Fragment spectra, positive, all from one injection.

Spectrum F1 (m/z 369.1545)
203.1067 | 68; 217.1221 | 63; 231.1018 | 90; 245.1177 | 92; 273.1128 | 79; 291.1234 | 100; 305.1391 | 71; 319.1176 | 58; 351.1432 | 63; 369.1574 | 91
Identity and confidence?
Unassigned. It comes off at 6.3 min.

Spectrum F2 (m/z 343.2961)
95.0858 | 3; 183.1743 | 2; 191.1071 | 3; 240.2326 | 100 <C15H30NO+>; 283.1342 | 3; 283.1696 | 3; 297.1854 | 2
What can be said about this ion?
The ion is C19H39N2O3+. Likely class: Carboxylic acids and derivatives. Estimated probability 1.00. It comes off at 8.7 min.

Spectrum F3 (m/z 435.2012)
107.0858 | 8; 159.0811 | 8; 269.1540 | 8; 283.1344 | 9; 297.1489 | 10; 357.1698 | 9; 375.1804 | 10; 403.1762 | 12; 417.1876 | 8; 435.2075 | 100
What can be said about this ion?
Unknown. It comes off at 8.7 min.

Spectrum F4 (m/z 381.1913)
229.1228 | 17 <C15H17O2+>; 243.1385 | 17 <C16H19O2+>; 257.1177 | 17; 271.1335 | 17 <C17H19O3+>; 275.1284 | 23 <C16H19O4+>; 289.1444 | 17 <C17H21O4+ (C3H8O3 lost)>; 303.1600 | 18 <C18H23O4+ (C2H6O3 lost)>; 331.1541 | 18 <C19H23O5+ (CH6O2 lost)>; 349.1656 | 19 <C19H25O6+ (CH4O lost)>; 381.1899 | 100 <C20H29O7+ (precursor)>
Which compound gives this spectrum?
C20H29O7+; most likely C20H28O7 as [M+H]+. No structure assigned. Estimated probability 0.83. It comes off at 8.9 min.

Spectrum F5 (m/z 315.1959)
187.1120 | 100 <C13H15O+>; 199.1121 | 10 <C14H15O+>; 209.1325 | 5 <C16H17+>; 213.1278 | 10 <C15H17O+>; 227.1437 | 7 <C16H19O+ (C4H8O2 lost)>; 229.1956 | 13; 241.1222 | 5; 269.1915 | 9 <C19H25O+ (CH2O2 lost)>; 297.1853 | 12; 315.1959 | 67 <C20H27O3+ (precursor)>
Annotation?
C20H26O3, [M+H]+: 1,4a-dimethyl-9-oxo-7-propan-2-yl-3,4,10,10a-tetrahydro-2H-phenanthrene-1-carboxylic acid or an isomer (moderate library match). CC(C)c1ccc2c(c1)C(=O)CC1C(C)(C(=O)O)CCCC21C. Belongs to Prenol lipids. It comes off at 10.2 min.

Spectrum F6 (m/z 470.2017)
311.1294 | 41 <C19H19O4+>; 329.1405 | 43; 357.1347 | 46 <C20H21O6+>; 375.1461 | 53; 389.1618 | 48; 396.1772 | 51 <C20H28O8+•>; 403.1375 | 41; 407.1740 | 40; 417.1521 | 57; 435.1663 | 100 <C22H27O9+ (H2O + NH3 lost)>
Annotation?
C22H32NO10+; most likely C22H28O10 as [M+NH4]+. No structure assigned. Estimated probability 0.95. It comes off at 5.6 min.

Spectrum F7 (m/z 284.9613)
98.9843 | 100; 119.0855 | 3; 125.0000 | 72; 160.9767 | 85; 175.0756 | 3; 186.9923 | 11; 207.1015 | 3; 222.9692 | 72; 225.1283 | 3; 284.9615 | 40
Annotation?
Tentative: Tris(2-chloroethyl) phosphate (C6H12Cl3O4P, [M+H]+), O=P(OCCCl)(OCCCl)OCCCl, or a close isomer. Belongs to Organic acids and derivatives / Organic phosphoric acids and derivatives. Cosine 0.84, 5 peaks. It comes off at 7.4 min.

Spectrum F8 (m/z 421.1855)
255.1380 | 16 <C17H19O2+>; 283.1331 | 17 <C18H19O3+>; 297.1491 | 20 <C19H21O3+>; 315.1591 | 14 <C19H23O4+>; 325.1441 | 17 <C20H21O4+ (C2H8O4 lost)>; 343.1547 | 22 <C20H23O5+ (C2H6O3 lost)>; 357.1702 | 14 <C21H25O5+ (CH2O2 + H2O lost)>; 389.1610 | 15 <C21H25O7+ (CH4O lost)>; 403.1757 | 20 <C22H27O7+ (H2O lost)>; 421.1870 | 100 <C22H29O8+ (precursor)>
Which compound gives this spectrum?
The ion is C22H29O8+. Estimated probability 1.00. It comes off at 6.9 min.

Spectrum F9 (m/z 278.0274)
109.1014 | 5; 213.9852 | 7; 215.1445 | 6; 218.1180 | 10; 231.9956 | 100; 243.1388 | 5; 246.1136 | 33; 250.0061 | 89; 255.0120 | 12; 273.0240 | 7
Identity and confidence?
No annotation. It comes off at 8.6 min.

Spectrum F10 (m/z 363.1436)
215.1070 | 15 <C14H15O2+>; 257.1182 | 17 <C16H17O3+>; 271.1333 | 18 <C17H19O3+ (C2H4O4 lost)>; 285.1132 | 14 <C17H17O4+ (C2H6O3 lost)>; 299.1284 | 19 <C18H19O4+ (CH2O2 + H2O lost)>; 299.1648 | 14; 317.1389 | 20 <C18H21O5+ (CH2O2 lost)>; 345.1340 | 23 <C19H21O6+ (H2O lost)>; 345.1727 | 21; 363.1435 | 100 <C19H23O7+ (precursor)>
What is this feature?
The ion is C19H23O7+. Estimated probability 0.99. It comes off at 5.5 min.

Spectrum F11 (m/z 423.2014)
107.0858 | 69 <C8H11+>; 119.0859 | 58 <C9H11+>; 267.1386 | 66; 271.1341 | 61 <C17H19O3+>; 285.1495 | 76 <C18H21O3+>; 313.1443 | 78 <C19H21O4+>; 331.1544 | 65 <C19H23O5+ (C3H8O3 lost)>; 345.1702 | 73 <C20H25O5+ (C2H6O3 lost)>; 391.1776 | 69; 405.1906 | 100 <C22H29O7+ (H2O lost)>
What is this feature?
C22H31O8+; most likely C22H30O8 as [M+H]+. No structure assigned. Estimated probability 0.91. It comes off at 8.4 min.

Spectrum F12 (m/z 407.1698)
255.1378 | 11 <C17H19O2+>; 269.1531 | 13 <C18H21O2+>; 297.1491 | 10 <C19H21O3+>; 301.1431 | 10 <C18H21O4+>; 311.1652 | 14 <C20H23O3+ (CH4O5 lost)>; 329.1757 | 14 <C20H25O4+ (CH2O4 lost)>; 343.1907 | 11; 375.1790 | 10; 389.1997 | 11; 407.1684 | 100 <C21H27O8+ (precursor)>
Best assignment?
C21H27O8+; most likely C21H26O8 as [M+H]+. No structure assigned. Estimated probability 0.84. It comes off at 8.1 min.
Chance of each structure for C21H26O8 [M+H]+: 0.27 Ailantinol A, COC(=O)C(C)C1CC(=O)OC2CC3C(C)=CC(=O)C(O)C3(C)C3C(=O)OCC213; 0.05 COC(=O)CC1C(C)C(=O)OC2CC3C(C)=CC(=O)C(O)C3(C)C3C(=O)OCC213; 0.68 something else

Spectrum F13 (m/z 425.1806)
227.1077 | 91 <C15H15O2+>; 241.1239 | 78; 269.1176 | 86; 283.1331 | 88 <C18H19O3+>; 287.1285 | 96 <C17H19O4+>; 301.1079 | 78; 301.1439 | 77 <C18H21O4+>; 311.1278 | 82 <C19H19O4+>; 329.1394 | 100 <C19H21O5+ (C2H8O4 lost)>; 361.1689 | 87
Annotation?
The ion is C21H29O9+. Estimated probability 0.99. It comes off at 5.6 min.

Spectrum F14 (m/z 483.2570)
97.1016 | 4 <C7H13+>; 107.0861 | 4 <C8H11+>; 109.1018 | 3 <C8H13+>; 121.1018 | 3 <C9H13+>; 125.0963 | 6 <C8H13O+>; 225.1100 | 23 <C10H18NaO4+>; 259.1557 | 4; 281.1368 | 19 <C13H22NaO5+>; 311.2609 | 3; 483.2583 | 100 <C23H40NaO9+ (precursor)>
What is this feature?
C23H40NaO9+; most likely C23H40O9 as [M+Na]+. No structure assigned. Estimated probability 0.96. It comes off at 10.0 min.

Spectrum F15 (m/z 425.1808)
227.1076 | 69 <C15H15O2+>; 241.1230 | 78 <C16H17O2+>; 269.1176 | 74; 283.1336 | 66 <C18H19O3+>; 301.1438 | 73 <C18H21O4+>; 311.1281 | 65 <C19H19O4+>; 329.1384 | 88 <C19H21O5+ (C2H8O4 lost)>; 347.1497 | 100 <C19H23O6+ (C2H6O3 lost)>; 375.1454 | 65 <C20H23O7+ (CH6O2 lost)>; 407.1735 | 61
Which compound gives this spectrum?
C21H29O9+; most likely C21H28O9 as [M+H]+. No structure assigned. Estimated probability 0.97. It comes off at 6.1 min.

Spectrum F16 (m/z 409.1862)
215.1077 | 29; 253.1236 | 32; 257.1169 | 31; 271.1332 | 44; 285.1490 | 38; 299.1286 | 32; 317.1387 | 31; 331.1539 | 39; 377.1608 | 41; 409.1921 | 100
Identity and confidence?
Unknown. It comes off at 7.9 min.

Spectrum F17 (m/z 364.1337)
91.0544 | 34 <C7H7+>; 273.0788 | 100 <C18H11NO2+•>; 286.0866 | 84 <C19H12NO2+ (C6H6 lost)>; 315.1593 | 2; 336.1380 | 2; 346.1233 | 5 <C25H16NO+ (H2O lost)>; 347.1846 | 4; 364.1333 | 40 <C25H18NO2+ (precursor)>
What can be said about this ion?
Tentative composition C25H18NO2+. Estimated probability 0.62. It comes off at 9.9 min.

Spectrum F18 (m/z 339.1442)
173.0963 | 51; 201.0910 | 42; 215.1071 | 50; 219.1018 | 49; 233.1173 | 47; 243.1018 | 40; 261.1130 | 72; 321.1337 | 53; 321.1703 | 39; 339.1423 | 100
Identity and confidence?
No confident match or formula. It comes off at 6.1 min.

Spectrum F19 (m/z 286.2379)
81.0702 | 8 <C6H9+>; 95.0857 | 13 <C7H11+>; 109.1013 | 12 <C8H13+>; 121.1013 | 10 <C9H13+>; 135.1170 | 11 <C10H15+>; 152.1436 | 6 <C10H18N+>; 191.1797 | 12 <C14H23+ (C2H9NO3 lost)>; 208.2063 | 18 <C14H26N+ (C2H6O3 lost)>; 209.1903 | 8 <C14H25O+ (C2H7NO2 lost)>; 254.2119 | 100 <C15H28NO2+ (CH4O lost)>
Which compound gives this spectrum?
C16H32NO3+; most likely C16H31NO3 as [M+H]+. No structure assigned. Estimated probability 0.99. It comes off at 10.0 min.

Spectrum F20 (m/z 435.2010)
161.0963 | 15 <C11H13O+>; 297.1488 | 19 <C19H21O3+>; 311.1645 | 16 <C20H23O3+>; 325.1440 | 19 <C20H21O4+>; 339.1595 | 22 <C21H23O4+ (C2H8O4 lost)>; 357.1704 | 18 <C21H25O5+ (C2H6O3 lost)>; 385.1671 | 17; 403.1822 | 17; 417.1913 | 25 <C23H29O7+ (H2O lost)>; 435.2062 | 100 <C23H31O8+ (precursor)>
What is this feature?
C23H31O8+; most likely C23H30O8 as [M+H]+. No structure assigned. Likely class: Prenol lipids. Estimated probability 0.92. It comes off at 7.4 min.

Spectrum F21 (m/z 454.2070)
313.1439 | 54 <C19H21O4+>; 341.1386 | 49 <C20H21O5+>; 359.1493 | 50 <C20H23O6+ (C2H9NO3 lost)>; 373.1649 | 49 <C21H25O6+ (CH7NO3 lost)>; 387.1451 | 49 <C21H23O7+ (CH9NO2 lost)>; 391.1777 | 34; 401.1549 | 53; 405.1559 | 40 <C21H25O8+ (CH7NO lost)>; 419.1696 | 100 <C22H27O8+ (H2O + NH3 lost)>; 437.1855 | 61
Annotation?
C22H32NO9+; most likely C22H28O9 as [M+NH4]+. No structure assigned. Estimated probability 0.97. It comes off at 6.4 min.

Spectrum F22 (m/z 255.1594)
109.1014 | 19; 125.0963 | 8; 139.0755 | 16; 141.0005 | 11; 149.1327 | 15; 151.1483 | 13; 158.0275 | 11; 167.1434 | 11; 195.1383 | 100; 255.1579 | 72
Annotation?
No confident match or formula. It comes off at 8.6 min.

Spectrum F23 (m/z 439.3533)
95.0856 | 7 <C7H11+>; 196.1699 | 79 <C12H22NO+>; 209.2015 | 7 <C13H25N2+>; 210.1856 | 100 <C13H24NO+>; 213.1965 | 25 <C12H25N2O+>; 227.2121 | 21 <C13H27N2O+>; 403.3331 | 8 <C25H43N2O2+ (2 H2O lost)>; 404.3160 | 7 <C25H42NO3+ (H2O + NH3 lost)>; 421.3439 | 10 <C25H45N2O3+ (H2O lost)>; 439.3534 | 9 <C25H47N2O4+ (precursor)>
Best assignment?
The ion is C25H47N2O4+. Estimated probability 0.94. It comes off at 9.7 min.

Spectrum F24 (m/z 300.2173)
95.0857 | 14 <C7H11+>; 109.1014 | 22 <C8H13+>; 123.1169 | 11 <C9H15+>; 163.1486 | 14 <C12H19+>; 165.1641 | 18 <C12H21+>; 205.1593 | 17 <C14H21O+ (C2H9NO3 lost)>; 209.1536 | 17 <C13H21O2+ (C3H9NO2 lost)>; 233.1538 | 18 <C15H21O2+ (CH9NO2 lost)>; 265.1803 | 11 <C16H25O3+ (H2O + NH3 lost)>; 283.1910 | 100 <C16H27O4+ (NH3 lost)>
Annotation?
The ion is C16H30NO4+. Estimated probability 1.00. It comes off at 10.2 min.

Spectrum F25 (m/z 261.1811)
86.0602 | 56 <C4H8NO+>; 98.0728 | 52; 100.0758 | 27 <C5H10NO+>; 114.0915 | 37 <C6H12NO+>; 115.0993 | 13; 128.1071 | 100 <C7H14NO+>; 142.1229 | 80 <C8H16NO+>; 156.1385 | 20 <C9H18NO+>; 185.1777 | 77; 261.1824 | 25 <C12H25N2O4+ (precursor)>
What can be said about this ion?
C12H25N2O4+; most likely C12H24N2O4 as [M+H]+. No structure assigned. Estimated probability 0.91. It comes off at 9.7 min.

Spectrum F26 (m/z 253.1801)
95.0493 | 4; 97.0286 | 10 <C5H5O2+>; 99.0443 | 3; 123.0442 | 9 <C7H7O2+>; 141.0548 | 53 <C7H9O3+>; 151.1121 | 4; 179.0861 | 3; 179.1069 | 21 <C11H15O2+ (C4H10O lost)>; 197.1175 | 100 <C11H17O3+ (C4H8 lost)>; 253.1804 | 15 <C15H25O3+ (precursor)>
Annotation?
C15H25O3+; most likely C15H24O3 as [M+H]+. No structure assigned. Estimated probability 0.94. It comes off at 9.9 min.
Chance of each structure for C15H24O3 [M+H]+: 0.09 5,7-ditert-butyl-8-oxabicyclo[3.2.1]octane-3,6-dione, CC(C)(C)C1C(=O)C2(C(C)(C)C)CC(=O)CC1O2; 0.04 CC(C)(C)CC(=O)C=CC=CC(=O)OC(C)(C)C (in silico); 0.87 something else

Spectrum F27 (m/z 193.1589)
81.0701 | 28 <C6H9+>; 93.0701 | 21 <C7H9+>; 95.0857 | 39 <C7H11+ (C6H10O lost)>; 107.0857 | 22 <C8H11+ (C5H10O lost)>; 109.1014 | 23 <C8H13+ (C5H8O lost)>; 119.0858 | 32 <C9H11+ (C4H10O lost)>; 133.1014 | 39 <C10H13+ (C3H8O lost)>; 149.1328 | 22 <C11H17+ (C2H4O lost)>; 175.1485 | 93 <C13H19+ (H2O lost)>; 193.1589 | 100 <C13H21O+ (precursor)>
Which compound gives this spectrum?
The ion is C13H21O+. May be an in-source fragment. Estimated probability 1.00. It comes off at 9.4 min.

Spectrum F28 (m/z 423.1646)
239.1074 | 15 <C16H15O2+>; 285.1125 | 18 <C17H17O4+>; 299.1282 | 19 <C18H19O4+>; 327.1229 | 15 <C19H19O5+ (C2H8O4 lost)>; 345.1343 | 21 <C19H21O6+ (C2H6O3 lost)>; 359.1498 | 24 <C20H23O6+ (CH2O2 + H2O lost)>; 387.1402 | 14; 391.1442 | 15; 405.1539 | 26 <C21H25O8+ (H2O lost)>; 423.1650 | 100 <C21H27O9+ (precursor)>
Identity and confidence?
C21H27O9+; most likely C21H26O9 as [M+H]+. No structure assigned. Estimated probability 0.88. It comes off at 5.5 min.

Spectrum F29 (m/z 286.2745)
85.1016 | 3; 86.0603 | 30 <C4H8NO+>; 100.0757 | 10 <C5H10NO+>; 104.0705 | 4; 142.1229 | 27 <C8H16NO+>; 268.2640 | 100 <C17H34NO+ (H2O lost)>; 269.1750 | 5; 286.2751 | 52 <C17H36NO2+ (precursor)>
What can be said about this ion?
C17H36NO2+; most likely C17H35NO2 as [M+H]+. No structure assigned. Estimated probability 0.87. It comes off at 9.4 min.

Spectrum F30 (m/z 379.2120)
171.1169 | 82 <C13H15+>; 199.1116 | 66 <C14H15O+>; 259.1321 | 64; 283.1704 | 63 <C19H23O2+ (C2H8O4 lost)>; 287.1647 | 70 <C18H23O3+ (C3H8O3 lost)>; 301.1804 | 99 <C19H25O3+ (C2H6O3 lost)>; 319.1536 | 64 <C18H23O5+ (C3H8O lost)>; 329.1755 | 80 <C20H25O4+ (CH6O2 lost)>; 347.1863 | 100 <C20H27O5+ (CH4O lost)>; 379.2163 | 67 <C21H31O6+ (precursor)>
Best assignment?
The ion is C21H31O6+. Estimated probability 0.97. It comes off at 9.4 min.

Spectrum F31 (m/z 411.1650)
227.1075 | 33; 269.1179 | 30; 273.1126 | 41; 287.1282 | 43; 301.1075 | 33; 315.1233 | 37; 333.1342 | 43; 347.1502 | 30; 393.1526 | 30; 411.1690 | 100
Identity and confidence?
No annotation. It comes off at 6.1 min.

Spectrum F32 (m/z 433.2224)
81.0702 | 92 <C6H9+>; 107.0856 | 88 <C8H11+>; 119.0859 | 94 <C9H11+>; 135.1169 | 74 <C10H15+>; 147.0812 | 76 <C10H11O+>; 159.1175 | 100 <C12H15+>; 281.1547 | 77 <C19H21O2+>; 313.1802 | 76 <C20H25O3+>; 323.1651 | 87 <C21H23O3+>; 401.1961 | 82 <C23H29O6+ (CH4O lost)>
Best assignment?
The ion is C24H33O7+. Estimated probability 0.99. It comes off at 9.6 min.

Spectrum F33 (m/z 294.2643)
85.1014 | 20 <C6H13+>; 87.0443 | 5 <C4H7O2+>; 89.0599 | 100; 107.0705 | 7 <C4H11O3+>; 133.0862 | 26; 151.0968 | 78 <C6H15O4+>; 173.1539 | 2; 215.2016 | 3; 277.2380 | 27 <C15H33O4+ (NH3 lost)>
What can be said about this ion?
C15H36NO4+; most likely C15H32O4 as [M+NH4]+. No structure assigned. Likely class: Organooxygen compounds. Estimated probability 0.99. It comes off at 10.1 min.
Chance of each structure for C15H32O4 [M+NH4]+: 0.45 2-[2-(2-nonoxyethoxy)ethoxy]ethanol, CCCCCCCCCOCCOCCOCCO; 0.04 2-[2-[2-(7-methyloctoxy)ethoxy]ethoxy]ethanol, CC(C)CCCCCCOCCOCCOCCO; 0.51 something else

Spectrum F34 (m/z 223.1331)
81.0700 | 3; 97.0649 | 5 <C6H9O+>; 109.0649 | 3; 135.1169 | 5 <C10H15+ (C3H4O3 lost)>; 145.1014 | 15 <C11H13+ (C2H6O3 lost)>; 163.1119 | 25 <C11H15O+ (C2H4O2 lost)>; 191.1068 | 100 <C12H15O2+ (CH4O lost)>; 223.1328 | 5 <C13H19O3+ (precursor)>
Identity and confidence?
The ion is C13H19O3+. Estimated probability 1.00. It comes off at 8.2 min.

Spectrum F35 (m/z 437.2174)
107.0857 | 71 <C8H11+>; 119.0861 | 72 <C9H11+>; 123.0807 | 75 <C8H11O+>; 213.1281 | 71 <C15H17O+>; 257.1173 | 77 <C16H17O3+>; 285.1497 | 79 <C18H21O3+>; 299.1638 | 73 <C19H23O3+>; 327.1596 | 100 <C20H23O4+>; 341.1750 | 83 <C21H25O4+ (C2H8O4 lost)>; 359.1854 | 75 <C21H27O5+ (C2H6O3 lost)>
Which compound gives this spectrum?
The ion is C23H33O8+. Estimated probability 0.90. It comes off at 8.4 min.

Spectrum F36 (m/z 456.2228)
269.1181 | 53; 315.1600 | 47 <C19H23O4+>; 329.1387 | 70 <C19H21O5+>; 343.1544 | 60 <C20H23O5+>; 361.1285 | 52 <C19H21O7+ (C3H13NO2 lost)>; 361.1667 | 71; 371.1497 | 48 <C21H23O6+ (CH11NO3 lost)>; 389.1618 | 65; 403.1741 | 58; 421.1875 | 100 <C22H29O8+ (H2O + NH3 lost)>
Annotation?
C22H34NO9+; most likely C22H30O9 as [M+NH4]+. No structure assigned. Estimated probability 0.96. It comes off at 7.2 min.

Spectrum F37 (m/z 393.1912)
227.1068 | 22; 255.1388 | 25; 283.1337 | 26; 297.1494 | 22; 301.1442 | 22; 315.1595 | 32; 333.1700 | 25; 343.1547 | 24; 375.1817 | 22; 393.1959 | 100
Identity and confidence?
No annotation. It comes off at 8.9 min.

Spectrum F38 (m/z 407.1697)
241.1229 | 16 <C16H17O2+>; 269.1179 | 18 <C17H17O3+>; 283.1335 | 20 <C18H19O3+>; 297.1492 | 15 <C19H21O3+>; 301.1444 | 15 <C18H21O4+>; 311.1283 | 16 <C19H19O4+ (C2H8O4 lost)>; 329.1392 | 17 <C19H21O5+ (C2H6O3 lost)>; 343.1541 | 20 <C20H23O5+ (CH2O2 + H2O lost)>; 389.1606 | 30 <C21H25O7+ (H2O lost)>; 407.1711 | 100 <C21H27O8+ (precursor)>
Annotation?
C21H27O8+; most likely C21H26O8 as [M+H]+. No structure assigned. Estimated probability 0.93. It comes off at 5.5 min.

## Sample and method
Source given for the study: environmental samples
MS platform: Q Exactive
Preparation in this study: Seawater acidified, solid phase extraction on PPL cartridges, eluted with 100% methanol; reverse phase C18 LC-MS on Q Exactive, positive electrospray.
Extract: solid phase extraction (PPL), methanol
Material: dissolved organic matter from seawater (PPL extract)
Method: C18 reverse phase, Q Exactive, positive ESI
Project: Lab ETNP 2017 and 2018
Keywords: DOM, marine metabolomes
MassIVE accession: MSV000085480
